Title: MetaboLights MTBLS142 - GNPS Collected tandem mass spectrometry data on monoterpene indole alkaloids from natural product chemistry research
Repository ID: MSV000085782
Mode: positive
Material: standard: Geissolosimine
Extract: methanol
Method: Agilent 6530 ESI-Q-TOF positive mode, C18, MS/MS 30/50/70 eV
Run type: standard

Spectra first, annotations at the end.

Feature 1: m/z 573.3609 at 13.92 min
[110.0961, 3095] "C7H12N+"
[130.0634, 1261] "C9H8N+ indolylmethyl (quinolinium)"
[144.0809, 2663] "C10H10N+"
[249.1387, 3169] "C17H17N2+"
[250.1418, 1239]
[251.1523, 1050] "C17H19N2+"
[281.1996, 3137] "C19H25N2+"
[309.1969, 9999] "C20H25N2O+ (piece *C1OCC2C3CC4N(CCC45c4ccccc4N1C25)CC3CC)"
[310.2007, 4836]
[573.3567, 2361] "C38H45N4O+ (precursor)"
Feature 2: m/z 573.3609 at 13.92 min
[108.0799, 2519] "C7H10N+"
[110.0962, 6142] "C7H12N+"
[130.0653, 6210] "C9H8N+ indolylmethyl (quinolinium)"
[144.0798, 9999] "C10H10N+"
[168.0824, 2331]
[169.0802, 2435]
[181.0853, 2104]
[182.0927, 3327]
[249.1355, 2510]
[309.1955, 3972] "C20H25N2O+ (piece *C1OCC2C3CC4N(CCC45c4ccccc4N1C25)CC3CC)"

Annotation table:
1 (573.3609): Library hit: Geissolosimine; C38H44N4O; [M+H]+; CC=C1CN2C3CC1C(C1OCC4C5CC6N(CCC67c6ccccc6N1C47)CC5CC)C2Cc1c3[nH]c2ccccc12.
2 (573.3609): [M+H]+ of Geissolosimine (C38H44N4O); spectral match. CC=C1CN2C3CC1C(C1OCC4C5CC6N(CCC67c6ccccc6N1C47)CC5CC)C2Cc1c3[nH]c2ccccc12
